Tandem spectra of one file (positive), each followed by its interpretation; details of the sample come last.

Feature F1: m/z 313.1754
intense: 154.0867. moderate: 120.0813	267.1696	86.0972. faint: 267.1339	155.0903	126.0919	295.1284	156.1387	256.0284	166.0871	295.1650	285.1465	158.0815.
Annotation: Best ion formula, uncertain: C15H25N2O5+. Likely class: Carboxylic acids and derivatives. Observed at 9.1 min.
Peaks:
  154.0867 C8H12NO2+
  120.0813 C8H10N+
  86.0972 C5H12N+

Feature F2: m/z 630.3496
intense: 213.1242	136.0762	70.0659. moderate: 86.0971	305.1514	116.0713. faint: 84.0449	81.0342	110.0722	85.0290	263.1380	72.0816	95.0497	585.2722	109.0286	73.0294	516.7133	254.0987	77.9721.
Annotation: C32H48N5O8+; most likely C32H47N5O8 as [M+H]+. No structure assigned. Likely class: Polypeptides. Observed at 9.1 min.
Peaks:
  305.1514 C16H21N2O4+
  213.1242 C10H17N2O3+
  136.0762 C8H10NO+
  116.0713 C5H10NO2+
  110.0722 C5H8N3+
  95.0497 C6H7O+
  86.0971 C5H12N+
  85.0290 C4H5O2+
  84.0449 C4H6NO+
  81.0342 C5H5O+
  72.0816 C4H10N+
  70.0659 C4H8N+

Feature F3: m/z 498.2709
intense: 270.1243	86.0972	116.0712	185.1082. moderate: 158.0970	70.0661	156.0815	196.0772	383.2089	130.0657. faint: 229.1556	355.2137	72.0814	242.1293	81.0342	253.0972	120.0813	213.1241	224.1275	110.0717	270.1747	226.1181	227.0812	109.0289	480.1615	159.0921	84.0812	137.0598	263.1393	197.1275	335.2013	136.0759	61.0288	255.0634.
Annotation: C26H36N5O5+; most likely C26H35N5O5 as [M+H]+. No structure assigned. Likely class: Polypeptides. Observed at 9.1 min.
Peaks:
  383.2089 C21H27N4O3+
  355.2137 C20H27N4O2+
  270.1243 C15H16N3O2+
  242.1293 C14H16N3O+
  229.1556 C11H21N2O3+
  213.1241 C10H17N2O3+
  196.0772 C13H10NO+
  185.1082 C12H13N2+
  158.0970 C11H12N+
  156.0815 C11H10N+
  130.0657 C9H8N+
  120.0813 C8H10N+
  116.0712 C5H10NO2+
  86.0972 C5H12N+
  81.0342 C5H5O+
  72.0814 C4H10N+
  70.0661 C4H8N+

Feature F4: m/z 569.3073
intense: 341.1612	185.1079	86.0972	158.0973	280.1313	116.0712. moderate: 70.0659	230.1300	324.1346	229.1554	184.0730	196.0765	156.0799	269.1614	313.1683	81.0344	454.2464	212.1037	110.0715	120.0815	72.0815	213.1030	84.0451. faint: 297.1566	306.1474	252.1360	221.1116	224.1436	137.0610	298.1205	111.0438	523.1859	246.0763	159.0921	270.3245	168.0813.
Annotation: C29H41N6O6+; most likely C29H40N6O6 as [M+H]+. No structure assigned. Observed at 9.1 min.
Peaks:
  454.2464 C24H32N5O4+
  341.1612 C18H21N4O3+
  313.1683 C17H21N4O2+
  298.1205 C16H16N3O3+
  297.1566 C13H21N4O4+
  280.1313 C13H18N3O4+
  269.1614 C12H21N4O3+
  252.1360 C12H18N3O3+
  246.0763 C13H12NO4+
  230.1300 C13H16N3O+
  229.1554 C11H21N2O3+
  224.1436 C16H18N+
  213.1030 C13H13N2O+
  212.1037 C9H14N3O3+
  196.0765 C13H10NO+
  185.1079 C12H13N2+
  184.0730 C7H10N3O3+
  168.0813 C12H10N+
  159.0921 C10H11N2+
  158.0973 C11H12N+
  137.0610 C8H9O2+
  120.0815 C8H10N+
  116.0712 C5H10NO2+
  111.0438 C6H7O2+
  110.0715 C5H8N3+
  86.0972 C5H12N+
  84.0451 C4H6NO+
  81.0344 C5H5O+
  72.0815 C4H10N+
  70.0659 C4H8N+

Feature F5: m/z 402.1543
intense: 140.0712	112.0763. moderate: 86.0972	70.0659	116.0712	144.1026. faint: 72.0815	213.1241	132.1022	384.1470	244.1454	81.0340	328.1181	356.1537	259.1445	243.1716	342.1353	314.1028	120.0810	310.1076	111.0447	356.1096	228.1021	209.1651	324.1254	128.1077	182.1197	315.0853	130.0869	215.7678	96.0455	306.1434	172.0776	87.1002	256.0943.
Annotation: Ion C21H24NO7+; neutral C21H23NO7, RDBE 11; structure open. Observed at 9.2 min.
Peaks:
  144.1026 C7H14NO2+
  140.0712 C7H10NO2+
  116.0712 C5H10NO2+
  112.0763 C6H10NO+
  86.0972 C5H12N+
  72.0815 C4H10N+
  70.0659 C4H8N+

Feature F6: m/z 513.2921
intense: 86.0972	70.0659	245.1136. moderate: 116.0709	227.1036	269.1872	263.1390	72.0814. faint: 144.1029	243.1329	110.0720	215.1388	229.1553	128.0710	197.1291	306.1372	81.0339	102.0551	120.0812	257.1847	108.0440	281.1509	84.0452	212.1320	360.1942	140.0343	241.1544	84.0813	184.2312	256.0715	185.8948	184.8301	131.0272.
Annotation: C24H41N4O8+; most likely C24H40N4O8 as [M+H]+. No structure assigned. Likely class: Carboxylic acids and derivatives. Observed at 9.1 min.
Peaks:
  269.1872 C14H25N2O3+
  245.1136 C10H17N2O5+
  229.1553 C11H21N2O3+
  227.1036 C10H15N2O4+
  197.1291 C10H17N2O2+
  144.1029 C7H14NO2+
  128.0710 C6H10NO2+
  120.0812 C8H10N+
  116.0709 C5H10NO2+
  110.0720 C5H8N3+
  102.0551 C4H8NO2+
  86.0972 C5H12N+
  81.0339 C5H5O+
  72.0814 C4H10N+
  70.0659 C4H8N+

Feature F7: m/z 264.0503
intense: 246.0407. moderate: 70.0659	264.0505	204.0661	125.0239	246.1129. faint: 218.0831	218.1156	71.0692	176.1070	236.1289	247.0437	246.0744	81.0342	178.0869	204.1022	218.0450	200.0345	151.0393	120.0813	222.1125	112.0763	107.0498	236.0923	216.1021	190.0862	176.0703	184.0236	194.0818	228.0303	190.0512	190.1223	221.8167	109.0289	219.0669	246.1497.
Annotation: C12H10NO6+; most likely C12H9NO6 as [M+H]+. No structure assigned. Observed at 9.1 min.
Peaks:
  264.0505 C12H10NO6+ (precursor)
  246.0407 C12H8NO5+ (loss of H2O)
  125.0239 C6H5O3+

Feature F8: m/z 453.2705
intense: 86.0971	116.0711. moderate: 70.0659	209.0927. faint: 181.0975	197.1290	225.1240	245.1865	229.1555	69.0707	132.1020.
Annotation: The ion is C22H37N4O6+. Observed at 9.1 min.
Peaks:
  225.1240 C11H17N2O3+
  209.0927 C10H13N2O3+
  197.1290 C10H17N2O2+
  181.0975 C9H13N2O2+
  116.0711 C5H10NO2+
  86.0971 C5H12N+
  70.0659 C4H8N+

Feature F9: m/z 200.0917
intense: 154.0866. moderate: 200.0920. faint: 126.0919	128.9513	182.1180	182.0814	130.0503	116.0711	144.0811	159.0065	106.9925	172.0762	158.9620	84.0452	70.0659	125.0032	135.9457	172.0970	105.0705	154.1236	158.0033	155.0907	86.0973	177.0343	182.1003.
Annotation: The ion is C9H14NO4+. Likely class: Carboxylic acids and derivatives. Observed at 9.1 min.
Peaks:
  200.0920 C9H14NO4+ (precursor)
  154.0866 C8H12NO2+ (loss of CH2O2)
  126.0919 C7H12NO+ (loss of C2H2O3)

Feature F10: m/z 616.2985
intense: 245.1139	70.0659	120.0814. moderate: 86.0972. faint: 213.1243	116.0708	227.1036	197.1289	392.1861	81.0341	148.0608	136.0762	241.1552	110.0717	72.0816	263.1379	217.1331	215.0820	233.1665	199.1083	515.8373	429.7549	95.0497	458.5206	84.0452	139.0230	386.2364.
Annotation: The ion is C30H42N5O9+. Likely class: Polypeptides. Observed at 9.1 min.
Peaks:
  245.1139 C10H17N2O5+
  213.1243 C10H17N2O3+
  120.0814 C8H10N+
  86.0972 C5H12N+
  70.0659 C4H8N+

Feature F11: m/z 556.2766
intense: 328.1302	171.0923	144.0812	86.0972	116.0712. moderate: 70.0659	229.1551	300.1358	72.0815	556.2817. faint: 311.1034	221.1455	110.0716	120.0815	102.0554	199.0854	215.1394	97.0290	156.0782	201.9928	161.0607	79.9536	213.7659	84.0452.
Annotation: C28H38N5O7+; most likely C28H37N5O7 as [M+H]+. No structure assigned. Observed at 9.2 min.
Peaks:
  556.2817 C28H38N5O7+ (precursor)
  328.1302 C17H18N3O4+
  311.1034 C17H15N2O4+
  300.1358 C16H18N3O3+
  229.1551 C11H21N2O3+
  215.1394 C10H19N2O3+
  171.0923 C11H11N2+
  144.0812 C10H10N+
  120.0815 C8H10N+
  116.0712 C5H10NO2+
  110.0716 C5H8N3+
  102.0554 C4H8NO2+
  97.0290 C5H5O2+
  86.0972 C5H12N+
  72.0815 C4H10N+
  70.0659 C4H8N+

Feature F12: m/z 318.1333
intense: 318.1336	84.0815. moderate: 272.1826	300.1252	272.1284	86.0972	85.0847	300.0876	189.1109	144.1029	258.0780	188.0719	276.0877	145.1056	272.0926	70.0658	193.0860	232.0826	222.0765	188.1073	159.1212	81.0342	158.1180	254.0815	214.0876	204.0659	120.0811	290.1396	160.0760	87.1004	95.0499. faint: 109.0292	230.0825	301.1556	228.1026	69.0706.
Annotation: The ion is C17H20NO5+. Observed at 9.2 min.
Peaks:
  318.1336 C17H20NO5+ (precursor)
  300.1252 C17H18NO4+ (loss of H2O)
  290.1396 C16H20NO4+ (loss of CO)
  276.0877 C14H14NO5+ (loss of C3H6)
  272.1284 C16H18NO3+ (loss of CH2O2)
  272.0926 C15H14NO4+ (loss of C2H6O)
  258.0780 C14H12NO4+ (loss of C3H8O)
  254.0815 C15H12NO3+ (loss of C2H8O2)
  230.0825 C13H12NO3+ (loss of C4H8O2)
  228.1026 C14H14NO2+ (loss of C3H6O3)
  222.0765 C11H12NO4+ (loss of C6H8O)
  214.0876 C13H12NO2+
  204.0659 C11H10NO3+
  193.0860 C11H13O3+
  188.1073 C12H14NO+
  188.0719 C11H10NO2+
  160.0760 C10H10NO+
  144.1029 C7H14NO2+
  120.0811 C8H10N+
  109.0292 C6H5O2+
  95.0499 C6H7O+
  86.0972 C5H12N+
  84.0815 C5H10N+
  81.0342 C5H5O+
  70.0658 C4H8N+
  69.0706 C5H9+

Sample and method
Source given for the study: cereal vinegar sediment (food)
Mass spectrometer: Q Exactive HF-X
Preparation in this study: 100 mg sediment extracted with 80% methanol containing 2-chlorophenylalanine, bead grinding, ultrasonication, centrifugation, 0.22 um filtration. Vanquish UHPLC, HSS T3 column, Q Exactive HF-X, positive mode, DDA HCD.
Extract: 80% methanol
Material: cereal vinegar sediment
Method: positive mode, HSS T3, Q Exactive HF-X
Dataset: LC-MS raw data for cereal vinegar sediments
